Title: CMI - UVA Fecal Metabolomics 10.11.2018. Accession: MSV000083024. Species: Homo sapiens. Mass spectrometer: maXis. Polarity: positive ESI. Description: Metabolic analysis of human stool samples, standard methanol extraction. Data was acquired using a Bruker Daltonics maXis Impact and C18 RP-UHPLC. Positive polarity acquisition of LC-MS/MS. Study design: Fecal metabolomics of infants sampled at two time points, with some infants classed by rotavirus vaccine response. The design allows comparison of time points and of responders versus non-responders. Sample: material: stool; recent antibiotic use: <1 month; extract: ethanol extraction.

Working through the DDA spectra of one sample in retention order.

spec = Spectrum(spectrum_id="F1", selected_ion_mz=155.1077, precursor_charge="1+", retention_time_s=193, data=[(79.053, 23), (81.034, 32), (81.069, 29), (83.050, 19), (83.084, 19), (85.028, 308, "C4H5O2+ (C5H10 lost)"), (85.064, 25), (91.054, 38, "C7H7+ (C2H8O2 lost)"), (93.071, 208, "C7H9+ (C2H6O2 lost)"), (95.049, 54, "C6H7O+ (C3H8O lost)"), (95.086, 926, "C7H11+ (C2H4O2 lost)"), (96.089, 83), (97.064, 22), (99.044, 64, "C5H7O2+ (C4H8 lost)"), (99.080, 297, "C6H11O+ (C3H4O lost)"), (100.085, 24), (101.060, 66, "C5H9O2+ (C4H6 lost)"), (109.073, 18), (109.101, 800, "C8H13+ (CH2O2 lost)"), (110.105, 69), (111.080, 38, "C7H11O+ (C2H4O lost)"), (113.060, 167, "C6H9O2+ (C3H6 lost)"), (113.097, 17), (119.086, 194, "C9H11+ (2 H2O lost)"), (127.113, 145, "C8H15O+ (CO lost)"), (137.097, 428, "C9H13O+ (H2O lost)"), (138.099, 35), (155.107, 999, "precursor")])
Assignment: The ion is C9H15O2+.

spec = Spectrum(spectrum_id="F2", selected_ion_mz=117.0916, precursor_charge="1+", retention_time_s=193, data=[(75.044, 238, "C3H7O2+ (C3H6 lost)"), (81.066, 33), (83.029, 12), (83.051, 32), (87.045, 52, "C4H7O2+ (C2H6 lost)"), (89.060, 462, "C4H9O2+ (C2H4 lost)"), (89.943, 8), (92.950, 15), (93.056, 13), (98.017, 18), (111.072, 15), (113.962, 21), (117.091, 999, "precursor")])
Assignment: Ion C6H13O2+, likely [M+H]+ of C6H12O2; structure open. Class: Fatty Acyls.
Structure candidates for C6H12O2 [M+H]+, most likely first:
hexanoate, CCCCCC(=O)O 0.37
4-Methylvaleric acid, CC(C)CCC(=O)O 0.07
2-Methylvaleric Acid, CCCC(C)C(=O)O 0.04
2,2-dimethylbutyric acid, CCC(C)(C)C(=O)O 0.03
2-ethylbutyric acid, CCC(CC)C(=O)O 0.03
other 0.46

spec = Spectrum(spectrum_id="F3", selected_ion_mz=155.1077, precursor_charge="1+", retention_time_s=194, data=[(81.034, 40, "C5H5O+ (C4H10O lost)"), (81.070, 43, "C6H9+ (C3H6O2 lost)"), (83.085, 75, "C6H11+ (C3H4O2 lost)"), (85.028, 253, "C4H5O2+ (C5H10 lost)"), (85.065, 22), (91.055, 39), (93.070, 148, "C7H9+ (C2H6O2 lost)"), (95.051, 65), (95.086, 999, "C7H11+ (C2H4O2 lost)"), (96.090, 47), (97.993, 21), (99.044, 133, "C5H7O2+ (C4H8 lost)"), (99.081, 220, "C6H11O+ (C3H4O lost)"), (101.061, 85), (109.102, 832, "C8H13+ (CH2O2 lost)"), (110.102, 30), (111.084, 20), (113.059, 125, "C6H9O2+ (C3H6 lost)"), (113.100, 23), (115.042, 20), (119.086, 220, "C9H11+ (2 H2O lost)"), (127.111, 159, "C8H15O+ (CO lost)"), (131.974, 24), (133.032, 18), (137.097, 421, "C9H13O+ (H2O lost)"), (140.059, 43), (142.056, 20), (155.108, 799, "precursor")])
Assignment: The ion is C9H15O2+.

spec = Spectrum(spectrum_id="F4", selected_ion_mz=117.0915, precursor_charge="1+", retention_time_s=195, data=[(75.044, 356, "C3H7O2+ (C3H6 lost)"), (84.016, 26), (87.044, 25), (88.034, 21), (88.047, 30), (89.060, 777, "C4H9O2+ (C2H4 lost)"), (99.067, 26), (99.081, 27), (101.062, 39), (106.035, 28), (115.054, 21), (115.070, 31), (117.091, 999, "precursor")])
Assignment: Ion C6H13O2+, likely [M+H]+ of C6H12O2; structure open. Class: Fatty Acyls.
Structure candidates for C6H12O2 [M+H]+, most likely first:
hexanoate, CCCCCC(=O)O 0.37
4-Methylvaleric acid, CC(C)CCC(=O)O 0.07
2-Methylvaleric Acid, CCCC(C)C(=O)O 0.04
2,2-dimethylbutyric acid, CCC(C)(C)C(=O)O 0.03
2-ethylbutyric acid, CCC(CC)C(=O)O 0.03
other 0.46

spec = Spectrum(spectrum_id="F5", selected_ion_mz=117.0916, precursor_charge="1+", retention_time_s=196, data=[(75.045, 179, "C3H7O2+ (C3H6 lost)"), (81.068, 40), (83.052, 38), (87.045, 38, "C4H7O2+ (C2H6 lost)"), (89.036, 40), (89.060, 468, "C4H9O2+ (C2H4 lost)"), (98.971, 20), (107.071, 36), (115.046, 43), (117.092, 999, "precursor")])
Assignment: Ion C6H13O2+, likely [M+H]+ of C6H12O2; structure open. Class: Fatty Acyls.
Structure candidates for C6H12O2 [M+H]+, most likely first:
hexanoate, CCCCCC(=O)O 0.37
4-Methylvaleric acid, CC(C)CCC(=O)O 0.07
2-Methylvaleric Acid, CCCC(C)C(=O)O 0.04
2,2-dimethylbutyric acid, CCC(C)(C)C(=O)O 0.03
2-ethylbutyric acid, CCC(CC)C(=O)O 0.03
other 0.46

spec = Spectrum(spectrum_id="F6", selected_ion_mz=173.1187, precursor_charge="1+", retention_time_s=201, data=[(79.054, 13), (81.033, 24), (81.071, 28), (83.047, 24), (85.030, 46), (93.068, 31), (95.048, 15), (95.085, 326, "C7H11+ (C2H6O3 lost)"), (96.087, 29), (99.045, 21), (99.082, 54, "C6H11O+ (C3H6O2 lost)"), (101.060, 34), (109.062, 13), (109.101, 157, "C8H13+ (CH2O2 + H2O lost)"), (113.060, 48, "C6H9O2+ (C3H8O lost)"), (113.099, 18), (119.087, 32), (127.079, 10), (127.110, 42), (137.096, 181, "C9H13O+ (2 H2O lost)"), (138.105, 12), (144.053, 14), (154.133, 14), (155.108, 999, "C9H15O2+ (H2O lost)"), (156.112, 80), (160.056, 12), (173.116, 18, "precursor")])
Assignment: Ion C9H17O3+, likely [M+H]+ of C9H16O3; structure open.
Structure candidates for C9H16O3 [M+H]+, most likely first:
4-oxononanoic acid, CCCCCC(=O)CCC(=O)O 0.20
6-(2-hydroxybutyl)oxan-2-one, CCC(O)CC1CCCC(=O)O1 0.06
other 0.74

spec = Spectrum(spectrum_id="F7", selected_ion_mz=155.1076, precursor_charge="1+", retention_time_s=202, data=[(79.053, 38), (81.033, 57, "C5H5O+ (C4H10O lost)"), (81.071, 69, "C6H9+ (C3H6O2 lost)"), (83.050, 29), (85.029, 330, "C4H5O2+ (C5H10 lost)"), (91.054, 53, "C7H7+ (C2H8O2 lost)"), (93.071, 173), (95.052, 37), (95.086, 999, "C7H11+ (C2H4O2 lost)"), (96.090, 62), (99.044, 133, "C5H7O2+ (C4H8 lost)"), (99.082, 224, "C6H11O+ (C3H4O lost)"), (101.061, 111, "C5H9O2+ (C4H6 lost)"), (109.102, 636, "C8H13+ (CH2O2 lost)"), (110.104, 33), (111.082, 42, "C7H11O+ (C2H4O lost)"), (113.061, 89), (113.965, 61), (114.063, 37), (116.004, 27), (119.087, 250, "C9H11+ (2 H2O lost)"), (124.045, 36), (127.112, 193, "C8H15O+ (CO lost)"), (133.052, 57), (137.096, 489, "C9H13O+ (H2O lost)"), (138.099, 57), (145.061, 66), (155.108, 937, "precursor")])
Assignment: Ion C9H15O2+, likely [M+H]+ of C9H14O2; structure open.
Structure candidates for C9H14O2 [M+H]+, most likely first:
5-pent-1-enyloxolan-2-one, CCCC=CC1CCC(=O)O1 0.14
5-(3-methylbut-1-enyl)oxolan-2-one, CC(C)C=CC1CCC(=O)O1 0.04
other 0.82

spec = Spectrum(spectrum_id="F8", selected_ion_mz=239.1292, precursor_charge="1+", retention_time_s=213, data=[(77.039, 28), (95.050, 14), (105.034, 999, "C7H5O+ (C6H14O3 lost)"), (106.037, 99), (117.091, 13), (123.044, 10), (163.076, 978, "C10H11O2+ (C3H8O2 lost)"), (164.080, 106)])
Assignment: Ion C13H19O4+, likely [M+H]+ of C13H18O4; structure open. Class: Benzene and substituted derivatives.

spec = Spectrum(spectrum_id="F9", selected_ion_mz=256.1564, precursor_charge="1+", retention_time_s=216, data=[(83.048, 17), (105.033, 481, "C7H5O+ (C6H17NO3 lost)"), (106.038, 44), (111.044, 19), (117.092, 221, "C6H13O2+ (C7H9NO2 lost)"), (118.095, 16), (123.041, 21), (135.118, 14), (137.097, 17), (145.104, 17), (153.124, 40), (154.078, 18), (160.996, 17), (163.076, 999, "C10H11O2+ (C3H11NO2 lost)"), (163.109, 66), (164.080, 133), (179.003, 48), (181.122, 42, "C11H17O2+ (C2H5NO2 lost)"), (191.108, 27), (197.013, 92), (197.086, 86), (215.024, 63), (219.034, 18), (227.124, 40), (236.098, 33), (239.128, 70, "C13H19O4+ (NH3 lost)"), (240.134, 20), (245.108, 28)])
Assignment: Ion C13H22NO4+, likely [M+NH4]+ of C13H18O4; structure open. Class: Benzene and substituted derivatives.
Structure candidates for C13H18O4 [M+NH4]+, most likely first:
1-(2-hydroxypropoxy)propan-2-yl benzoate, CC(O)COCC(C)OC(=O)c1ccccc1 0.28
1-(1-hydroxypropan-2-yloxy)propan-2-yl benzoate, CC(CO)OCC(C)OC(=O)c1ccccc1 0.09
2-(2-hydroxypropoxy)propyl benzoate, CC(O)COC(C)COC(=O)c1ccccc1 0.07
2-(1-hydroxypropan-2-yloxy)propyl benzoate, CC(CO)OC(C)COC(=O)c1ccccc1 0.03
other 0.53

spec = Spectrum(spectrum_id="F10", selected_ion_mz=256.1560, precursor_charge="1+", retention_time_s=216, data=[(81.069, 42), (100.086, 32), (105.034, 609, "C7H5O+ (C6H17NO3 lost)"), (106.037, 88), (107.050, 75, "C7H7O+ (C6H15NO3 lost)"), (111.045, 31), (117.094, 165), (118.099, 50), (123.047, 56), (124.998, 35), (139.079, 55), (140.111, 33), (154.129, 36), (160.992, 55), (162.915, 33), (163.077, 999, "C10H11O2+ (C3H11NO2 lost)"), (163.116, 44), (164.080, 70), (179.004, 110), (180.114, 35), (194.097, 35), (197.014, 82), (209.049, 45), (227.051, 39), (236.101, 64), (239.131, 124), (245.075, 35), (245.105, 59)])
Assignment: Ion C13H22NO4+, likely [M+NH4]+ of C13H18O4; structure open. Class: Benzene and substituted derivatives.
Structure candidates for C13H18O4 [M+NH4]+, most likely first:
1-(2-hydroxypropoxy)propan-2-yl benzoate, CC(O)COCC(C)OC(=O)c1ccccc1 0.28
1-(1-hydroxypropan-2-yloxy)propan-2-yl benzoate, CC(CO)OCC(C)OC(=O)c1ccccc1 0.09
2-(2-hydroxypropoxy)propyl benzoate, CC(O)COC(C)COC(=O)c1ccccc1 0.07
2-(1-hydroxypropan-2-yloxy)propyl benzoate, CC(CO)OC(C)COC(=O)c1ccccc1 0.03
other 0.53

spec = Spectrum(spectrum_id="F11", selected_ion_mz=433.2446, precursor_charge="1+", retention_time_s=218, data=[(79.055, 17), (81.070, 20), (83.048, 17), (83.085, 63, "C6H11+"), (97.102, 145, "C7H13+"), (107.086, 63, "C8H11+"), (125.097, 249, "C8H13O+"), (126.100, 22), (133.101, 19), (135.082, 16), (143.108, 16), (153.092, 39), (171.102, 202, "C9H15O3+"), (172.107, 33), (189.114, 265, "C9H17O4+"), (190.117, 17), (227.129, 999, "C12H19O4+"), (228.134, 135), (235.133, 119, "C14H19O3+ (C7H18O6 lost)"), (245.140, 544, "C12H21O5+ (C9H16O4 lost)"), (246.144, 46), (377.163, 32), (397.226, 298), (398.227, 33), (399.240, 16), (415.234, 605, "C21H35O8+ (H2O lost)"), (416.238, 144), (417.245, 18)])
Assignment: Tentative composition C21H37O9+.

spec = Spectrum(spectrum_id="F12", selected_ion_mz=415.2341, precursor_charge="1+", retention_time_s=218, data=[(81.069, 61), (83.085, 82), (85.028, 62), (97.102, 365, "C7H13+"), (98.104, 39), (107.086, 62, "C8H11+"), (125.097, 660, "C8H13O+"), (126.103, 85), (131.090, 41), (135.081, 52, "C9H11O+"), (139.113, 41), (143.107, 41, "C8H15O2+"), (145.107, 42), (149.060, 164, "C9H9O2+"), (150.061, 49), (153.093, 110), (171.102, 385, "C9H15O3+"), (175.114, 46), (189.115, 394), (190.122, 71), (227.128, 497, "C12H19O4+ (C9H16O4 lost)"), (228.132, 76), (235.137, 85), (263.079, 41), (279.192, 43), (397.224, 73, "C21H33O7+ (H2O lost)"), (413.238, 43), (415.235, 999, "precursor")])
Assignment: The ion is C21H35O8+.

spec = Spectrum(spectrum_id="F13", selected_ion_mz=433.2447, precursor_charge="1+", retention_time_s=220, data=[(79.054, 39), (81.071, 24), (83.049, 23), (83.085, 67, "C6H11+"), (97.102, 125, "C7H13+"), (107.086, 47, "C8H11+"), (125.097, 206, "C8H13O+"), (135.080, 19), (143.106, 20), (153.093, 31), (171.102, 164, "C9H15O3+"), (189.113, 211, "C9H17O4+"), (190.118, 21), (227.129, 999, "C12H19O4+"), (228.132, 103), (235.134, 49, "C14H19O3+ (C7H18O6 lost)"), (241.150, 25), (245.140, 532, "C12H21O5+ (C9H16O4 lost)"), (246.144, 87), (291.114, 21), (295.152, 22), (377.157, 21), (397.224, 239, "C21H33O7+ (2 H2O lost)"), (398.225, 52), (415.235, 625, "C21H35O8+ (H2O lost)"), (416.241, 123), (417.240, 20), (431.252, 26)])
Assignment: Tentative composition C21H37O9+.

spec = Spectrum(spectrum_id="F14", selected_ion_mz=199.1339, precursor_charge="1+", retention_time_s=222, data=[(77.039, 133, "C6H5+ (C5H14O3 lost)"), (79.053, 81), (81.070, 92, "C6H9+ (C5H10O3 lost)"), (83.085, 124, "C6H11+ (C5H8O3 lost)"), (84.958, 127), (87.946, 81), (91.060, 98), (93.047, 90), (93.070, 214, "C7H9+ (C4H10O3 lost)"), (97.102, 823, "C7H13+ (C4H6O3 lost)"), (105.033, 127), (107.086, 424, "C8H11+ (C3H8O3 lost)"), (108.093, 81), (109.097, 107), (115.022, 144), (115.073, 101), (121.100, 196), (123.081, 84, "C8H11O+ (C3H8O2 lost)"), (125.097, 999, "C8H13O+ (C3H6O2 lost)"), (135.121, 231), (143.109, 185), (163.111, 107), (163.144, 95), (164.076, 98), (171.103, 115, "C9H15O3+ (C2H4 lost)"), (179.088, 133), (182.959, 115), (193.098, 127)])
Assignment: The ion is C11H19O3+.

spec = Spectrum(spectrum_id="F15", selected_ion_mz=155.1078, precursor_charge="1+", retention_time_s=225, data=[(79.055, 15), (81.033, 35), (81.070, 41, "C6H9+ (C3H6O2 lost)"), (82.073, 16), (87.080, 10), (93.070, 25), (95.050, 78, "C6H7O+ (C3H8O lost)"), (95.086, 81, "C7H11+ (C2H4O2 lost)"), (97.066, 17), (99.043, 26), (107.086, 23), (109.065, 24), (109.102, 999, "C8H13+ (CH2O2 lost)"), (110.105, 78), (113.061, 15), (119.088, 20), (127.113, 15), (137.097, 274, "C9H13O+ (H2O lost)"), (138.102, 21), (155.108, 149, "precursor")])
Assignment: The ion is C9H15O2+.

spec = Spectrum(spectrum_id="F16", selected_ion_mz=311.2231, precursor_charge="1+", retention_time_s=225, data=[(79.054, 109, "C6H7+"), (81.031, 77), (81.070, 191, "C6H9+"), (83.084, 153), (93.070, 172, "C7H9+"), (95.051, 103), (95.085, 115, "C7H11+"), (99.081, 133, "C6H11O+"), (109.102, 937, "C8H13+"), (127.111, 76), (133.102, 112, "C10H13+ (C8H18O4 lost)"), (137.097, 249, "C9H13O+ (C9H18O3 lost)"), (139.112, 99, "C9H15O+ (C9H16O3 lost)"), (149.063, 93), (151.114, 160), (155.108, 999, "C9H15O2+ (C9H16O2 lost)"), (156.112, 214), (157.097, 82), (165.127, 103), (189.131, 90), (192.152, 76), (219.167, 106), (275.202, 169, "C18H27O2+ (2 H2O lost)"), (291.166, 83), (292.196, 119), (293.212, 399, "C18H29O3+ (H2O lost)"), (294.216, 182), (309.202, 103)])
Assignment: The ion is C18H31O4+.

spec = Spectrum(spectrum_id="F17", selected_ion_mz=155.1077, precursor_charge="1+", retention_time_s=227, data=[(81.034, 57, "C5H5O+ (C4H10O lost)"), (81.070, 21), (87.081, 10), (91.054, 14), (93.070, 33), (95.049, 107, "C6H7O+ (C3H8O lost)"), (95.086, 101, "C7H11+ (C2H4O2 lost)"), (99.044, 35), (107.084, 10), (109.066, 21), (109.102, 999, "C8H13+ (CH2O2 lost)"), (110.105, 88), (113.060, 22), (119.086, 14), (137.097, 271, "C9H13O+ (H2O lost)"), (138.100, 23), (155.108, 190, "precursor")])
Assignment: The ion is C9H15O2+.

spec = Spectrum(spectrum_id="F18", selected_ion_mz=155.1077, precursor_charge="1+", retention_time_s=227, data=[(81.034, 56, "C5H5O+ (C4H10O lost)"), (81.070, 23), (85.064, 15), (87.081, 13), (91.055, 20), (93.070, 30), (95.049, 90, "C6H7O+ (C3H8O lost)"), (95.086, 123, "C7H11+ (C2H4O2 lost)"), (96.054, 10), (96.089, 13), (99.048, 16), (108.089, 14), (109.066, 27), (109.102, 999, "C8H13+ (CH2O2 lost)"), (110.105, 60), (113.061, 20), (113.965, 12), (119.087, 17), (137.096, 289, "C9H13O+ (H2O lost)"), (138.101, 30), (155.108, 209, "precursor")])
Assignment: The ion is C9H15O2+.

spec = Spectrum(spectrum_id="F19", selected_ion_mz=368.2812, precursor_charge="1+", retention_time_s=249, data=[(81.072, 35), (83.048, 20), (85.028, 667, "C4H5O2+"), (86.031, 24), (109.101, 43, "C8H13+"), (111.114, 22), (119.086, 25), (121.100, 40), (123.118, 40, "C9H15+"), (133.096, 23), (141.100, 24), (145.110, 22), (183.119, 27), (187.133, 25), (189.164, 80, "C14H21+ (C7H17NO4 lost)"), (199.065, 26), (213.114, 35), (217.203, 25), (224.206, 24), (286.162, 26), (291.210, 24), (303.196, 22), (309.210, 40), (332.705, 32), (353.200, 24), (358.196, 24), (366.146, 55), (368.281, 999, "precursor")])
Assignment: The ion is C21H38NO4+. Class: Fatty Acyls.

spec = Spectrum(spectrum_id="F20", selected_ion_mz=255.1606, precursor_charge="1+", retention_time_s=254, data=[(79.055, 239, "C6H7+ (C8H16O4 lost)"), (83.085, 155), (91.055, 64, "C7H7+ (C7H16O4 lost)"), (93.073, 119), (95.086, 196, "C7H11+ (C7H12O4 lost)"), (99.044, 88, "C5H7O2+ (C9H16O2 lost)"), (107.049, 100, "C7H7O+ (C7H16O3 lost)"), (107.086, 336, "C8H11+ (C6H12O4 lost)"), (109.100, 59), (128.105, 55), (130.083, 57), (133.102, 69, "C10H13+ (C4H10O4 lost)"), (135.116, 216), (136.084, 65), (163.079, 232), (163.113, 419, "C11H15O+ (C3H8O3 lost)"), (177.133, 68), (181.090, 77), (181.122, 98), (182.085, 73), (182.131, 116), (209.122, 323), (210.124, 57), (221.077, 62), (222.070, 73), (227.129, 999, "C12H19O4+ (C2H4 lost)"), (228.125, 104), (237.140, 69)])
Assignment: The ion is C14H23O4+.
Structure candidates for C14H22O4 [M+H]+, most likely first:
CCOC(=O)CC1(C)CCC2C1C(=O)OC2(C)C 0.14
other 0.86
